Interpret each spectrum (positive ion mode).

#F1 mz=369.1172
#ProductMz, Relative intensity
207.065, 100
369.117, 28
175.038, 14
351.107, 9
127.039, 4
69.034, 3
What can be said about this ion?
Ion formula C17H21O9+; adduct and structure open. Confidence 1.00. tR 585 s.
Assigned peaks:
- 175.038 = C10H7O3+ (loss of C7H14O6)
- 207.065 = C11H11O4+ (loss of C6H10O5)
- 351.107 = C17H19O8+ (loss of H2O)
- 369.117 = C17H21O9+ (precursor)

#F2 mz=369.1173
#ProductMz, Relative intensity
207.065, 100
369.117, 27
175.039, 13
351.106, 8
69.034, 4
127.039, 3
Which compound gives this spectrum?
Ion formula C17H21O9+; adduct and structure open. Class: Cinnamic acids and derivatives. Confidence 1.00. tR 683 s.
Assigned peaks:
- 69.034 = C4H5O+
- 175.039 = C10H7O3+ (loss of C7H14O6)
- 207.065 = C11H11O4+ (loss of C6H10O5)
- 351.106 = C17H19O8+ (loss of H2O)
- 369.117 = C17H21O9+ (precursor)

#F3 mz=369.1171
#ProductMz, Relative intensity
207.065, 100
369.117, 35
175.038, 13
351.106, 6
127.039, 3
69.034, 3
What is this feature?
Ion formula C17H21O9+; adduct and structure open. Confidence 1.00. tR 607 s.
Assigned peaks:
- 175.038 = C10H7O3+ (loss of C7H14O6)
- 207.065 = C11H11O4+ (loss of C6H10O5)
- 351.106 = C17H19O8+ (loss of H2O)
- 369.117 = C17H21O9+ (precursor)

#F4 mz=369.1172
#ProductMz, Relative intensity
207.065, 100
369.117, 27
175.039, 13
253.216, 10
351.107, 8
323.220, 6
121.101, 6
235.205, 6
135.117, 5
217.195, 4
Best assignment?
Ion formula C17H21O9+; adduct and structure open. Confidence 0.99. tR 649 s.
Assigned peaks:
- 121.101 = C9H13+
- 135.117 = C10H15+
- 175.039 = C10H7O3+ (loss of C7H14O6)
- 207.065 = C11H11O4+ (loss of C6H10O5)
- 351.107 = C17H19O8+ (loss of H2O)
- 369.117 = C17H21O9+ (precursor)

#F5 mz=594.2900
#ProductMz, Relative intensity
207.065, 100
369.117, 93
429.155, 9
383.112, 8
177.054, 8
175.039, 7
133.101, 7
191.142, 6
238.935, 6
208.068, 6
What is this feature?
Unassigned. tR 596 s.

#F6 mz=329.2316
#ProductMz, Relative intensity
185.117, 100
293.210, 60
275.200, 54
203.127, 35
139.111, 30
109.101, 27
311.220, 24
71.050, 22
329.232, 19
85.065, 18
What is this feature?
Ion formula C18H33O5+; adduct and structure open. Confidence 0.94. tR 584 s.
Assigned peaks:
- 71.050 = C4H7O+
- 85.065 = C5H9O+
- 109.101 = C8H13+
- 139.111 = C9H15O+ (loss of C9H18O4)
- 185.117 = C10H17O3+ (loss of C8H16O2)
- 203.127 = C10H19O4+ (loss of C8H14O)
- 275.200 = C18H27O2+ (loss of 3 H2O)
- 293.210 = C18H29O3+ (loss of 2 H2O)
- 311.220 = C18H31O4+ (loss of H2O)
- 329.232 = C18H33O5+ (precursor)

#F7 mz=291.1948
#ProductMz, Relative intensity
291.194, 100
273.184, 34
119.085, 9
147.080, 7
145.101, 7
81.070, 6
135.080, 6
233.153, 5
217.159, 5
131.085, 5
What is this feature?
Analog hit: FA 18:2;O3 | [M+H-2H2O]+ | delta -2.0157 | -H2. That gives C18H27O3+. Treat the relationship as a lead only. tR 655 s.
Assigned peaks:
- 81.070 = C6H9+
- 119.085 = C9H11+ (loss of C9H16O3)
- 131.085 = C10H11+ (loss of C8H16O3)
- 135.080 = C9H11O+ (loss of C9H16O2)
- 145.101 = C11H13+ (loss of C7H14O3)
- 147.080 = C10H11O+ (loss of C8H16O2)
- 273.184 = C18H25O2+ (loss of H2O)
- 291.194 = C18H27O3+ (precursor)

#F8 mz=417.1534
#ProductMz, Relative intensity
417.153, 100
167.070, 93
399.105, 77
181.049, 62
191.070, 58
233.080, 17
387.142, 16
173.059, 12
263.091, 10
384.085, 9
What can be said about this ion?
Ion formula C22H25O8+; adduct and structure open. Confidence 1.00. tR 580 s.
Assigned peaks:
- 167.070 = C9H11O3+
- 173.059 = C11H9O2+
- 181.049 = C9H9O4+
- 191.070 = C11H11O3+
- 233.080 = C13H13O4+ (loss of C9H12O4)
- 263.091 = C14H15O5+ (loss of C8H10O3)
- 417.153 = C22H25O8+ (precursor)

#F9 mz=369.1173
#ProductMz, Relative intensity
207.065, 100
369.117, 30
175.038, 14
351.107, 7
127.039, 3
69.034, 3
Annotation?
Ion formula C17H21O9+; adduct and structure open. Class: Cinnamic acids and derivatives. Confidence 1.00. tR 672 s.
Assigned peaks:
- 175.038 = C10H7O3+ (loss of C7H14O6)
- 207.065 = C11H11O4+ (loss of C6H10O5)
- 351.107 = C17H19O8+ (loss of H2O)
- 369.117 = C17H21O9+ (precursor)

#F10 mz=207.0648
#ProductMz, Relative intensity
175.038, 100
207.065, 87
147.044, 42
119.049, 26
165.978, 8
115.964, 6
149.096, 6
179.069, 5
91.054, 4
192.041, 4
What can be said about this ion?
Ion formula C11H11O4+; adduct and structure open. Class: Cinnamic acids and derivatives. May be an in-source fragment. Confidence 1.00. tR 574 s.
Assigned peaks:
- 91.054 = C7H7+ (loss of C4H4O4)
- 119.049 = C8H7O+ (loss of C3H4O3)
- 147.044 = C9H7O2+ (loss of C2H4O2)
- 175.038 = C10H7O3+ (loss of CH4O)
- 179.069 = C10H11O3+ (loss of CO)
- 207.065 = C11H11O4+ (precursor)

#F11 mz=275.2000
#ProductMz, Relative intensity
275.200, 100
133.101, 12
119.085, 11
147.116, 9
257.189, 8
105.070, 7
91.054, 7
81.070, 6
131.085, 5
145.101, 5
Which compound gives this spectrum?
Ion formula C18H27O2+; adduct and structure open. May be an in-source fragment. Confidence 1.00. tR 680 s.
Assigned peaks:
- 81.070 = C6H9+ (loss of C12H18O2)
- 91.054 = C7H7+ (loss of C11H20O2)
- 105.070 = C8H9+ (loss of C10H18O2)
- 119.085 = C9H11+ (loss of C9H16O2)
- 131.085 = C10H11+ (loss of C8H16O2)
- 133.101 = C10H13+ (loss of C8H14O2)
- 145.101 = C11H13+ (loss of C7H14O2)
- 147.116 = C11H15+ (loss of C7H12O2)
- 257.189 = C18H25O+ (loss of H2O)
- 275.200 = C18H27O2+ (precursor)

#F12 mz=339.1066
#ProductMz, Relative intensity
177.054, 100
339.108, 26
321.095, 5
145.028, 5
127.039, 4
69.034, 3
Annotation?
Ion formula C16H19O8+; adduct and structure open. Confidence 1.00. tR 673 s.
Assigned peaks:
- 145.028 = C9H5O2+ (loss of C7H14O6)
- 177.054 = C10H9O3+ (loss of C6H10O5)
- 339.108 = C16H19O8+ (precursor)

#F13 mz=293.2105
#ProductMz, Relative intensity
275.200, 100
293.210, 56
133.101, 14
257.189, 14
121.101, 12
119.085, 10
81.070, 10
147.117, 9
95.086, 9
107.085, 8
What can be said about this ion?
Ion formula C18H29O3+; adduct and structure open. Confidence 1.00. tR 681 s.
Assigned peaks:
- 81.070 = C6H9+
- 95.086 = C7H11+ (loss of C11H18O3)
- 107.085 = C8H11+ (loss of C10H18O3)
- 119.085 = C9H11+ (loss of C9H18O3)
- 121.101 = C9H13+ (loss of C9H16O3)
- 133.101 = C10H13+ (loss of C8H16O3)
- 147.117 = C11H15+ (loss of C7H14O3)
- 257.189 = C18H25O+ (loss of 2 H2O)
- 275.200 = C18H27O2+ (loss of H2O)
- 293.210 = C18H29O3+ (precursor)

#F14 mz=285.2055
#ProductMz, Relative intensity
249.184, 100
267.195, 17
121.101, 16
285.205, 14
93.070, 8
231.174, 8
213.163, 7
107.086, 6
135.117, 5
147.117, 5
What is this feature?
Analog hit: FA 18:2;O3 | [M+H-H2O]+ | delta -26.0157 | -C2H2. That gives C16H29O4+. The link is tentative. tR 630 s.
Assigned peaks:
- 93.070 = C7H9+ (loss of C9H20O4)
- 107.086 = C8H11+ (loss of C8H18O4)
- 121.101 = C9H13+ (loss of C7H16O4)
- 135.117 = C10H15+ (loss of C6H14O4)
- 147.117 = C11H15+ (loss of C5H14O4)
- 213.163 = C16H21+ (loss of H8O4)
- 231.174 = C16H23O+ (loss of 3 H2O)
- 249.184 = C16H25O2+ (loss of 2 H2O)
- 267.195 = C16H27O3+ (loss of H2O)
- 285.205 = C16H29O4+ (precursor)

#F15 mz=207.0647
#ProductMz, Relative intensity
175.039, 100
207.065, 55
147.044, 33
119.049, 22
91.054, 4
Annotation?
Level 2: Sinapic acid | C11H12O5 | [M+H-H2O]+ | COc1cc(C=CC(=O)O)cc(OC)c1O Regioisomers cannot be ruled out by MS2. tR 642 s.
Assigned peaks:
- 91.054 = C7H7+ benzyl/tropylium
- 119.049 = C8H7O+ (loss of C3H4O3)
- 147.044 = C9H7O2+ coumaroyl acylium
- 175.039 = C10H7O3+ (loss of CH4O)
- 207.065 = C11H11O4+ (precursor)

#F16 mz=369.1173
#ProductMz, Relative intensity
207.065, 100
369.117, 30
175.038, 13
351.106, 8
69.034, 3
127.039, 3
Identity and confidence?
Ion formula C17H21O9+; adduct and structure open. Class: Cinnamic acids and derivatives. Confidence 1.00. tR 660 s.
Assigned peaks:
- 175.038 = C10H7O3+ (loss of C7H14O6)
- 207.065 = C11H11O4+ (loss of C6H10O5)
- 351.106 = C17H19O8+ (loss of H2O)
- 369.117 = C17H21O9+ (precursor)

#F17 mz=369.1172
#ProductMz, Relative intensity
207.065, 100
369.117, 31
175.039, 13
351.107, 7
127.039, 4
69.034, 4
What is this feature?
Ion formula C17H21O9+; adduct and structure open. Confidence 1.00. tR 629 s.
Assigned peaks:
- 175.039 = C10H7O3+ (loss of C7H14O6)
- 207.065 = C11H11O4+ (loss of C6H10O5)
- 351.107 = C17H19O8+ (loss of H2O)
- 369.117 = C17H21O9+ (precursor)

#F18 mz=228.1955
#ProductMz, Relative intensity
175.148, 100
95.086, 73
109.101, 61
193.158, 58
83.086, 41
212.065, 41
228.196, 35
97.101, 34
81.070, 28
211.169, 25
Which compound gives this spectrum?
Ion formula C13H26NO2+; adduct and structure open. Confidence 1.00. tR 678 s.
Assigned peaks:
- 81.070 = C6H9+ (loss of C7H17NO2)
- 83.086 = C6H11+ (loss of C7H15NO2)
- 95.086 = C7H11+ (loss of C6H15NO2)
- 97.101 = C7H13+ (loss of C6H13NO2)
- 109.101 = C8H13+ (loss of C5H13NO2)
- 175.148 = C13H19+ (loss of 2 H2O + NH3)
- 193.158 = C13H21O+ (loss of H2O + NH3)
- 211.169 = C13H23O2+ (loss of NH3)
- 228.196 = C13H26NO2+ (precursor)

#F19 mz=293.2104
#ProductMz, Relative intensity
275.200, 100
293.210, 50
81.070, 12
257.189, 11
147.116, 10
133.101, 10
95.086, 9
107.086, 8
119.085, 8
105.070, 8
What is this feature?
Ion formula C18H29O3+; adduct and structure open. Class: Fatty Acyls. Confidence 0.99. tR 602 s.
Assigned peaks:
- 81.070 = C6H9+
- 95.086 = C7H11+ (loss of C11H18O3)
- 105.070 = C8H9+ (loss of C10H20O3)
- 107.086 = C8H11+ (loss of C10H18O3)
- 119.085 = C9H11+ (loss of C9H18O3)
- 133.101 = C10H13+ (loss of C8H16O3)
- 147.116 = C11H15+ (loss of C7H14O3)
- 257.189 = C18H25O+ (loss of 2 H2O)
- 275.200 = C18H27O2+ (loss of H2O)
- 293.210 = C18H29O3+ (precursor)

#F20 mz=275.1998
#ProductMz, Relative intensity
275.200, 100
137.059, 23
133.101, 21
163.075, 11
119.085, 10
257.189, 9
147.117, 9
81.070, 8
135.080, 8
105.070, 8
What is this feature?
Ion formula C18H27O2+; adduct and structure open. Confidence 1.00. tR 668 s.
Assigned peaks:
- 81.070 = C6H9+ (loss of C12H18O2)
- 105.070 = C8H9+ (loss of C10H18O2)
- 119.085 = C9H11+ (loss of C9H16O2)
- 133.101 = C10H13+ (loss of C8H14O2)
- 135.080 = C9H11O+ (loss of C9H16O)
- 137.059 = C8H9O2+ (loss of C10H18)
- 147.117 = C11H15+ (loss of C7H12O2)
- 163.075 = C10H11O2+ (loss of C8H16)
- 257.189 = C18H25O+ (loss of H2O)
- 275.200 = C18H27O2+ (precursor)

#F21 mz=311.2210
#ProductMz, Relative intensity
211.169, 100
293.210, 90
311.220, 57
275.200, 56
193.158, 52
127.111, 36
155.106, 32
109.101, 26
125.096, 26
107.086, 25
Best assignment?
Ion formula C18H31O4+; adduct and structure open. Confidence 0.99. tR 581 s.
Assigned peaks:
- 107.086 = C8H11+
- 109.101 = C8H13+
- 125.096 = C8H13O+ (loss of C10H18O3)
- 127.111 = C8H15O+ (loss of C10H16O3)
- 155.106 = C9H15O2+ (loss of C9H16O2)
- 193.158 = C13H21O+ (loss of C5H10O3)
- 211.169 = C13H23O2+ (loss of C5H8O2)
- 275.200 = C18H27O2+ (loss of 2 H2O)
- 293.210 = C18H29O3+ (loss of H2O)
- 311.220 = C18H31O4+ (precursor)

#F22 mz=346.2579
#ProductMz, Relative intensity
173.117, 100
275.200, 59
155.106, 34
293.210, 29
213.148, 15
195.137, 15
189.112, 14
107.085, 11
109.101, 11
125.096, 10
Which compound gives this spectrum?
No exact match. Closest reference: FA 18:1;O3 ([M+NH4]+ 348.2744), shifted by -2.0157 (-H2). That gives C18H32O5 ([M+NH4]+). The link is tentative. tR 590 s.
Assigned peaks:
- 107.085 = C8H11+
- 109.101 = C8H13+
- 125.096 = C8H13O+
- 155.106 = C9H15O2+ (loss of C9H21NO3)
- 173.117 = C9H17O3+ (loss of C9H19NO2)
- 213.148 = C12H21O3+ (loss of C6H15NO2)
- 275.200 = C18H27O2+ (loss of H9NO3)
- 293.210 = C18H29O3+ (loss of 2 H2O + NH3)

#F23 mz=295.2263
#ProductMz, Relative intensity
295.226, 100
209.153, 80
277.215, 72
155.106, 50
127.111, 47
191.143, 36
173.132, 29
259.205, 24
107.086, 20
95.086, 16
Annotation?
Ion formula C18H31O3+; adduct and structure open. Confidence 1.00. tR 650 s.
Assigned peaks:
- 95.086 = C7H11+
- 107.086 = C8H11+ (loss of C10H20O3)
- 127.111 = C8H15O+ (loss of C10H16O2)
- 155.106 = C9H15O2+ (loss of C9H16O)
- 191.143 = C13H19O+ (loss of C5H12O2)
- 209.153 = C13H21O2+ (loss of C5H10O)
- 259.205 = C18H27O+ (loss of 2 H2O)
- 277.215 = C18H29O2+ (loss of H2O)
- 295.226 = C18H31O3+ (precursor)

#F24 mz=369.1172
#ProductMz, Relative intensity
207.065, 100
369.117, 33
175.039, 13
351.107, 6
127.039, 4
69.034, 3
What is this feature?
Ion formula C17H21O9+; adduct and structure open. Confidence 1.00. tR 596 s.
Assigned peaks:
- 175.039 = C10H7O3+ (loss of C7H14O6)
- 207.065 = C11H11O4+ (loss of C6H10O5)
- 351.107 = C17H19O8+ (loss of H2O)
- 369.117 = C17H21O9+ (precursor)

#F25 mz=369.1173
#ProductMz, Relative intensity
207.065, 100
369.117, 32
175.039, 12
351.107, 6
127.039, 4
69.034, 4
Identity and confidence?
Ion formula C17H21O9+; adduct and structure open. Confidence 1.00. tR 618 s.
Assigned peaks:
- 175.039 = C10H7O3+ (loss of C7H14O6)
- 207.065 = C11H11O4+ (loss of C6H10O5)
- 351.107 = C17H19O8+ (loss of H2O)
- 369.117 = C17H21O9+ (precursor)

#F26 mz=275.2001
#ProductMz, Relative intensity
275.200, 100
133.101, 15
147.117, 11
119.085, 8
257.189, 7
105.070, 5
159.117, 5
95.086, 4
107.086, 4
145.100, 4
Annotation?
Ion formula C18H27O2+; adduct and structure open. Confidence 1.00. tR 615 s.
Assigned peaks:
- 95.086 = C7H11+ (loss of C11H16O2)
- 105.070 = C8H9+ (loss of C10H18O2)
- 107.086 = C8H11+ (loss of C10H16O2)
- 119.085 = C9H11+ (loss of C9H16O2)
- 133.101 = C10H13+ (loss of C8H14O2)
- 145.100 = C11H13+ (loss of C7H14O2)
- 147.117 = C11H15+ (loss of C7H12O2)
- 159.117 = C12H15+ (loss of C6H12O2)
- 257.189 = C18H25O+ (loss of H2O)
- 275.200 = C18H27O2+ (precursor)

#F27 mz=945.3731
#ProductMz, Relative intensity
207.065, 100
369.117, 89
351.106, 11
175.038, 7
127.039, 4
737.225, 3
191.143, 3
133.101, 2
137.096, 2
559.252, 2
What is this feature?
Unknown. tR 578 s.

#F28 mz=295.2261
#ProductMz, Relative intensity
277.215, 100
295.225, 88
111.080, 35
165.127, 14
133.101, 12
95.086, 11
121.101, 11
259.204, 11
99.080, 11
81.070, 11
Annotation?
Ion formula C18H31O3+; adduct and structure open. Confidence 1.00. tR 664 s.
Assigned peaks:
- 81.070 = C6H9+
- 95.086 = C7H11+
- 99.080 = C6H11O+ (loss of C12H20O2)
- 111.080 = C7H11O+ (loss of C11H20O2)
- 121.101 = C9H13+ (loss of C9H18O3)
- 133.101 = C10H13+ (loss of C8H18O3)
- 165.127 = C11H17O+ (loss of C7H14O2)
- 259.204 = C18H27O+ (loss of 2 H2O)
- 277.215 = C18H29O2+ (loss of H2O)
- 295.225 = C18H31O3+ (precursor)

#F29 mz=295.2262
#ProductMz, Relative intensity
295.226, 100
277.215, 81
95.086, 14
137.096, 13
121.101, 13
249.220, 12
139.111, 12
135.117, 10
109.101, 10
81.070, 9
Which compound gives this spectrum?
C18H31O3+; most likely C18H30O3 as [M+H]+. No structure assigned. Confidence 0.85. tR 675 s.
Assigned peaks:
- 81.070 = C6H9+
- 95.086 = C7H11+
- 109.101 = C8H13+ (loss of C10H18O3)
- 121.101 = C9H13+ (loss of C9H18O3)
- 135.117 = C10H15+ (loss of C8H16O3)
- 137.096 = C9H13O+ (loss of C9H18O2)
- 139.111 = C9H15O+ (loss of C9H16O2)
- 249.220 = C17H29O+ (loss of CH2O2)
- 277.215 = C18H29O2+ (loss of H2O)
- 295.226 = C18H31O3+ (precursor)
Possible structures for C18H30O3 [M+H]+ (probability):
- 8% 13-(3-oxocyclopenten-1-yl)tridecanoic acid, O=C(O)CCCCCCCCCCCCC1=CC(=O)CC1
- 4% CCCCCC1=C(CCCCCCCC(=O)O)CCC1=O (in silico)
- 4% 8-((1R,5S)-2-oxo-5-pentylcyclopent-3-en-1-yl)octanoic acid, CCCCCC1C=CC(=O)C1CCCCCCCC(=O)O
- 84% not listed

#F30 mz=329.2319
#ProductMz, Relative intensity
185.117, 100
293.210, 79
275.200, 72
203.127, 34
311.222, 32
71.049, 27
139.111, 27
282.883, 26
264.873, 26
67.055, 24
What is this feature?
Ion formula C18H33O5+; adduct and structure open. Confidence 0.94. tR 620 s.
Assigned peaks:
- 67.055 = C5H7+
- 71.049 = C4H7O+
- 139.111 = C9H15O+ (loss of C9H18O4)
- 185.117 = C10H17O3+ (loss of C8H16O2)
- 203.127 = C10H19O4+ (loss of C8H14O)
- 275.200 = C18H27O2+ (loss of 3 H2O)
- 293.210 = C18H29O3+ (loss of 2 H2O)
- 311.222 = C18H31O4+ (loss of H2O)

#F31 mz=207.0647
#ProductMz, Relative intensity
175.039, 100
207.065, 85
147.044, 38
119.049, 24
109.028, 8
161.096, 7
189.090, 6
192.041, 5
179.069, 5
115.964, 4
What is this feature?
Ion formula C11H11O4+; adduct and structure open. Confidence 1.00. tR 600 s.
Assigned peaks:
- 109.028 = C6H5O2+ (loss of C5H6O2)
- 119.049 = C8H7O+ (loss of C3H4O3)
- 147.044 = C9H7O2+ (loss of C2H4O2)
- 175.039 = C10H7O3+ (loss of CH4O)
- 179.069 = C10H11O3+ (loss of CO)
- 207.065 = C11H11O4+ (precursor)

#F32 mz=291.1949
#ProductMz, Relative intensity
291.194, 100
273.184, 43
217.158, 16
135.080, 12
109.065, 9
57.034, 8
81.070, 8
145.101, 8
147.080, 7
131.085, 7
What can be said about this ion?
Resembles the [M+H-2H2O]+ spectrum of FA 18:2;O3 (m/z 293.2111); the precursor differs by -H2. Ion formula C18H27O3+. Treat the relationship as a lead only. tR 684 s.
Assigned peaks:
- 81.070 = C6H9+
- 109.065 = C7H9O+ (loss of C11H18O2)
- 131.085 = C10H11+ (loss of C8H16O3)
- 135.080 = C9H11O+ (loss of C9H16O2)
- 145.101 = C11H13+ (loss of C7H14O3)
- 147.080 = C10H11O+ (loss of C8H16O2)
- 273.184 = C18H25O2+ (loss of H2O)
- 291.194 = C18H27O3+ (precursor)

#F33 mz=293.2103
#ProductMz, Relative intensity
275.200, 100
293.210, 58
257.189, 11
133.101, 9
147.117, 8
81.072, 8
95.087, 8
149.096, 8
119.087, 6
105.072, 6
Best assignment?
C18H29O3+; most likely C18H28O3 as [M+H]+. No structure assigned. Confidence 0.81. tR 646 s.
Assigned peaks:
- 133.101 = C10H13+ (loss of C8H16O3)
- 147.117 = C11H15+ (loss of C7H14O3)
- 149.096 = C10H13O+ (loss of C8H16O2)
- 257.189 = C18H25O+ (loss of 2 H2O)
- 275.200 = C18H27O2+ (loss of H2O)
- 293.210 = C18H29O3+ (precursor)
Possible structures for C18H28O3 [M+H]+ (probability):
- 10% 10-OPDA, CCC=CCC1C=CC(=O)C1CCCCCCCC(=O)O
- 10% 8-[3-oxo-2-[(E)-pent-2-enyl]cyclopenten-1-yl]octanoic acid, CCC=CCC1=C(CCCCCCCC(=O)O)CCC1=O
- 80% not listed

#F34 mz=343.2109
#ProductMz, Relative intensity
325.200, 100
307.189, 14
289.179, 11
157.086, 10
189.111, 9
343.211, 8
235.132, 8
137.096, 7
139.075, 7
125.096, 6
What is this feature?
C18H31O6+; most likely C18H30O6 as [M+H]+. No structure assigned. Confidence 0.89. tR 580 s.
Assigned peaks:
- 125.096 = C8H13O+
- 137.096 = C9H13O+
- 139.075 = C8H11O2+
- 157.086 = C8H13O3+ (loss of C10H18O3)
- 189.111 = C9H17O4+ (loss of C9H14O2)
- 289.179 = C18H25O3+ (loss of 3 H2O)
- 307.189 = C18H27O4+ (loss of 2 H2O)
- 325.200 = C18H29O5+ (loss of H2O)
- 343.211 = C18H31O6+ (precursor)

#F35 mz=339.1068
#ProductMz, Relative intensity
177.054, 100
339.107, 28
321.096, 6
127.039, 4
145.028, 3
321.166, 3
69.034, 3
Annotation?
Ion formula C16H19O8+; adduct and structure open. Class: Cinnamic acids and derivatives. Confidence 1.00. tR 639 s.
Assigned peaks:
- 127.039 = C6H7O3+
- 177.054 = C10H9O3+ (loss of C6H10O5)
- 321.096 = C16H17O7+ (loss of H2O)
- 339.107 = C16H19O8+ (precursor)

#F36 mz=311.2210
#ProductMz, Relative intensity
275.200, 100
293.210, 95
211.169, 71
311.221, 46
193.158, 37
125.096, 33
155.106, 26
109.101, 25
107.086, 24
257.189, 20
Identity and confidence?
Ion formula C18H31O4+; adduct and structure open. Confidence 0.99. tR 593 s.
Assigned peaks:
- 107.086 = C8H11+
- 109.101 = C8H13+
- 125.096 = C8H13O+ (loss of C10H18O3)
- 155.106 = C9H15O2+ (loss of C9H16O2)
- 193.158 = C13H21O+ (loss of C5H10O3)
- 211.169 = C13H23O2+ (loss of C5H8O2)
- 257.189 = C18H25O+ (loss of 3 H2O)
- 275.200 = C18H27O2+ (loss of 2 H2O)
- 293.210 = C18H29O3+ (loss of H2O)
- 311.221 = C18H31O4+ (precursor)

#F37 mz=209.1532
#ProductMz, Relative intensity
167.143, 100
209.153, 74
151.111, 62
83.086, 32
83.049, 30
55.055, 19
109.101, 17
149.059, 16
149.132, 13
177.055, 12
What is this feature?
Ion formula C13H21O2+; adduct and structure open. Confidence 1.00. tR 589 s.
Assigned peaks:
- 55.055 = C4H7+ (loss of C9H14O2)
- 83.049 = C5H7O+ (loss of C8H14O)
- 83.086 = C6H11+ (loss of C7H10O2)
- 109.101 = C8H13+ (loss of C5H8O2)
- 149.132 = C11H17+ (loss of C2H4O2)
- 151.111 = C10H15O+ (loss of C3H6O)
- 167.143 = C11H19O+ (loss of C2H2O)
- 209.153 = C13H21O2+ (precursor)

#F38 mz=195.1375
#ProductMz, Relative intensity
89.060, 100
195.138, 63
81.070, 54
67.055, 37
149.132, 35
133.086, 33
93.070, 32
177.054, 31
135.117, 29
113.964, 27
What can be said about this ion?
Ion formula C12H19O2+; adduct and structure open. Confidence 1.00. tR 669 s.
Assigned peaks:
- 67.055 = C5H7+ (loss of C7H12O2)
- 81.070 = C6H9+ (loss of C6H10O2)
- 93.070 = C7H9+ (loss of C5H10O2)
- 135.117 = C10H15+ (loss of C2H4O2)
- 149.132 = C11H17+ (loss of CH2O2)
- 195.138 = C12H19O2+ (precursor)

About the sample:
Sample origin: Solanum cladotrichum
Mass spectrometer: Q Exactive Plus
Study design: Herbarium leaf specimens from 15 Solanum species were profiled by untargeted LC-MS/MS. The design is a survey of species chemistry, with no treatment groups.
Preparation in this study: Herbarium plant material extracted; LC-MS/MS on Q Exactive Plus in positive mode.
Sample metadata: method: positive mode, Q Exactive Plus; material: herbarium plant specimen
Project: RFA Herbarium Solanum samples 2018
Keywords: Solanum, Herbarium
Accession: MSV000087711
